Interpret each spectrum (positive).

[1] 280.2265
{"peaks": [[57.0700, 4, "C4H9+"], [71.0490, 5, "C4H7O+"], [81.0696, 4], [86.0962, 6, "C5H12N+ loss of C12H18O2"], [110.0960, 6, "C7H12N+ loss of C10H18O2"], [149.1196, 4], [153.1273, 12, "C10H17O+ loss of C7H13NO"], [164.1430, 5, "C11H18N+ loss of C6H12O2"], [166.1588, 13, "C11H20N+ loss of C6H10O2"], [178.1587, 8, "C12H20N+ loss of C5H10O2"], [220.2054, 44, "C15H26N+ loss of C2H4O2"], [221.1900, 8, "C15H25O+ loss of C2H5NO"], [238.2158, 100, "C15H28NO+ loss of C2H2O"], [280.2252, 26, "precursor"]]}
Best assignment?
Composition C17H30NO2+; not identified further. tR 6.8 min.

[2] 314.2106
{"peaks": [[55.0544, 6, "C4H7+"], [69.0696, 2, "C5H9+"], [159.0674, 18, "C10H9NO+•"], [160.0752, 3, "C10H10NO+ loss of C10H18O"], [162.0542, 5, "C9H8NO2+ loss of C11H20"], [172.0751, 12, "C11H10NO+ loss of C9H18O"], [174.0540, 3, "C10H8NO2+ loss of C10H20"], [175.0630, 3, "C10H9NO2+•"], [183.0672, 3, "C12H9NO+•"], [184.0752, 3, "C12H10NO+ loss of C8H18O"], [198.0910, 3, "C13H12NO+ loss of C7H16O"], [216.1012, 3, "C13H14NO2+ loss of C7H14"], [296.2007, 3, "C20H26NO+ loss of H2O"], [314.2101, 100, "precursor"]]}
What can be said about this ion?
Likely formula C20H27NO2 ([M+H]+, ion C20H28NO2+). Likely class: Quinolines and derivatives. tR 7.0 min.
Chance of each structure for C20H27NO2 [M+H]+: 2-((Z)-undec-4'-enyl)-4-hydroxyquinoline N-oxide, CCCCCCC=CCCCc1cc(O)c2ccccc2[n+]1[O-] 0.30; something else 0.70

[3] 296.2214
{"peaks": [[53.0429, 4], [57.0699, 12, "C4H9+"], [60.0444, 4, "C2H6NO+"], [69.0697, 8, "C5H9+"], [81.0697, 9, "C6H9+"], [83.0853, 7, "C6H11+"], [114.0912, 6, "C6H12NO+ loss of C11H18O2"], [125.1428, 5], [199.0274, 5], [226.2164, 8, "C14H28NO+ loss of C3H2O2"], [236.1981, 8], [254.2103, 100, "C15H28NO2+ loss of C2H2O"]]}
Identity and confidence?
Composition C17H30NO3+; not identified further. tR 7.1 min.

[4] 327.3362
{"peaks": [[57.0699, 10, "C4H9+"], [71.0854, 5, "C5H11+"], [72.0806, 78, "C4H10N+"], [85.1010, 4, "C6H13+"], [89.1072, 4, "C4H13N2+"], [95.0852, 5, "C7H11+"], [98.9838, 4], [212.8795, 5], [230.8893, 4], [239.2361, 5, "C16H31O+ loss of C4H12N2"], [262.8930, 4], [263.8887, 7], [310.3092, 58, "C20H40NO+ loss of NH3"], [327.3356, 100, "precursor"]]}
Annotation?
Level 3: C20H42N2O | [M+H]+ | palmitoylputrescine or isomer | CCCCCCCCCCCCCCCC(=O)NCCCCN Chain, branch and double-bond positions are not determined. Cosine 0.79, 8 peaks. tR 7.1 min.

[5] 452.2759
{"peaks": [[55.0543, 11, "C4H7+"], [57.0335, 4, "C3H5O+"], [62.0601, 24, "C2H8NO+"], [67.0543, 5, "C5H7+"], [69.0697, 15, "C5H9+"], [81.0695, 9, "C6H9+"], [83.0856, 8, "C6H11+"], [95.0853, 9, "C7H11+"], [109.1003, 4, "C8H13+"], [135.1165, 5, "C10H15+"], [280.2631, 5, "C18H34NO+ loss of C3H9O6P"], [311.2569, 83, "C19H35O3+ loss of C2H8NO4P"], [434.2654, 35, "C21H41NO6P+ loss of H2O"], [452.2751, 100, "precursor"]]}
Best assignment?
lysophosphatidylethanolamine; LPE 16:1; C21H42NO7P; [M+H]+. tR 7.1 min.

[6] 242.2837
{"peaks": [[53.0023, 1], [57.0700, 46, "C4H9+ loss of C12H27N"], [71.0854, 26, "C5H11+ loss of C11H25N"], [75.0625, 1], [85.1010, 16, "C6H13+ loss of C10H23N"], [177.9792, 2], [201.2034, 2], [242.2833, 100, "precursor"]]}
Best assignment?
Composition C16H36N+; not identified further. Likely class: Organonitrogen compounds. tR 7.2 min.

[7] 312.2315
{"peaks": [[55.0543, 1, "C4H7+"], [69.0697, 1, "C5H9+"], [151.1113, 1, "C10H15O+ loss of C11H15N"], [159.0674, 23, "C10H9NO+•"], [160.0750, 3, "C10H10NO+ loss of C11H20"], [172.0751, 15, "C11H10NO+ loss of C10H20"], [173.0836, 1], [184.0750, 2, "C12H10NO+ loss of C9H20"], [186.0910, 5, "C12H12NO+ loss of C9H18"], [198.0905, 1, "C13H12NO+ loss of C8H18"], [200.1062, 1, "C13H14NO+ loss of C8H16"], [207.1754, 1], [214.1215, 1, "C14H16NO+ loss of C7H14"], [312.2310, 100, "precursor"]]}
Annotation?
Likely formula C21H29NO ([M+H]+, ion C21H30NO+). tR 7.2 min.
Chance of each structure for C21H29NO [M+H]+: 2-(3'-(2'-hexylcyclopropyl)propyl)-4-hydroxyquinoline, CCCCCCC1CC1CCCc1cc(=O)c2ccccc2[nH]1 0.08; CCCCCCCCCC=CCc1cc(=O)c2ccccc2[nH]1 (in silico) 0.07; something else 0.85

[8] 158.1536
{"peaks": [[56.0496, 47, "C3H6N+ loss of C6H14O"], [57.0700, 11, "C4H9+ loss of C5H11NO"], [69.0697, 18, "C5H9+ loss of C4H11NO"], [70.0650, 11, "C4H8N+ loss of C5H12O"], [71.0490, 12, "C4H7O+ loss of C5H13N"], [75.9351, 9], [81.0697, 11, "C6H9+ loss of C3H11NO"], [85.0644, 8, "C5H9O+ loss of C4H11N"], [86.0961, 41, "C5H12N+ loss of C4H8O"], [102.0547, 27], [102.0911, 13, "C5H12NO+ loss of C4H8"], [112.1117, 100, "C7H14N+ loss of C2H6O"], [140.1431, 11, "C9H18N+ loss of H2O"], [158.1535, 53, "precursor"]]}
What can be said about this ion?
Likely formula C9H19NO ([M+H]+, ion C9H20NO+). tR 7.4 min.

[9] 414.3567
{"peaks": [[55.0543, 5, "C4H7+"], [67.0543, 2], [69.0697, 7, "C5H9+"], [70.0650, 18, "C4H8N+"], [81.0699, 2], [83.0851, 3, "C6H11+"], [84.0805, 3, "C5H10N+"], [88.0755, 12, "C4H10NO+"], [114.0910, 13, "C6H12NO+"], [132.1015, 63, "C6H14NO2+"], [215.9809, 2], [309.2774, 34, "C20H37O2+ loss of C4H11NO2"], [337.1715, 2], [414.3556, 100, "precursor"]]}
What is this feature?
Composition C24H48NO4+; not identified further. tR 7.4 min.

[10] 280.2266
{"peaks": [[71.0490, 7, "C4H7O+"], [86.0961, 8, "C5H12N+ loss of C12H18O2"], [95.0853, 10, "C7H11+ loss of C10H19NO2"], [153.1272, 7, "C10H17O+ loss of C7H13NO"], [166.1585, 14, "C11H20N+ loss of C6H10O2"], [202.8815, 7], [220.2059, 34, "C15H26N+ loss of C2H4O2"], [221.1891, 14, "C15H25O+ loss of C2H5NO"], [238.2160, 100, "C15H28NO+ loss of C2H2O"], [280.2266, 26, "precursor"]]}
What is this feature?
Composition C17H30NO2+; not identified further. tR 7.5 min.

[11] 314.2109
{"peaks": [[146.0603, 6, "C9H8NO+ loss of C11H20O"], [159.0678, 4, "C10H9NO+•"], [174.0549, 7, "C10H8NO2+ loss of C10H20"], [175.0627, 26, "C10H9NO2+•"], [188.0702, 8, "C11H10NO2+ loss of C9H18"], [228.0502, 3], [283.0742, 3], [293.0182, 3], [298.2287, 3], [314.2104, 100, "precursor"]]}
What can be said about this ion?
Likely formula C20H27NO2 ([M+H]+, ion C20H28NO2+). tR 7.6 min.
Chance of each structure for C20H27NO2 [M+H]+: CCCCCCCCC=CCc1[nH]c2ccccc2c(=O)c1O (in silico) 0.15; 1-hydroxy-2-[(Z)-undec-4-enyl]quinolin-4-one, CCCCCCC=CCCCc1cc(=O)c2ccccc2n1O 0.08; something else 0.77

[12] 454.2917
{"peaks": [[57.0700, 28, "C4H9+"], [62.0600, 37, "C2H8NO+"], [71.0854, 17, "C5H11+"], [81.0696, 5, "C6H9+"], [85.1010, 8, "C6H13+"], [95.0851, 9, "C7H11+"], [98.9838, 4, "H4O4P+"], [109.1008, 6, "C8H13+"], [155.0101, 5, "C3H8O5P+"], [282.2778, 9, "C18H36NO+ loss of C3H9O6P"], [313.2727, 95, "C19H37O3+ loss of C2H8NO4P"], [393.2379, 5, "C19H38O6P+ loss of C2H7NO"], [436.2805, 48, "C21H43NO6P+ loss of H2O"], [454.2906, 100, "precursor"]]}
What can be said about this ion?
lysophosphatidylethanolamine; LPE 16:0; C21H44NO7P; [M+H]+. The spectrum gives chain length, not branching or attachment site. tR 7.6 min.

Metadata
Species: Pseudomonas aeruginosa
Acquired on: Q Exactive
Study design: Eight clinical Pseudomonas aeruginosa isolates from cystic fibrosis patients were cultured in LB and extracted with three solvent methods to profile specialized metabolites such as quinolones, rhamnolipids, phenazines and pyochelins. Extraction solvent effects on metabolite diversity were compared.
Material: culture
Extract: ethyl acetate then methanol
Medium: Lysogeny Broth (LB)
Health: cystic fibrosis clinical isolate
Strain: isolate VVP77
Title: P aeruginosa specialized metabolome
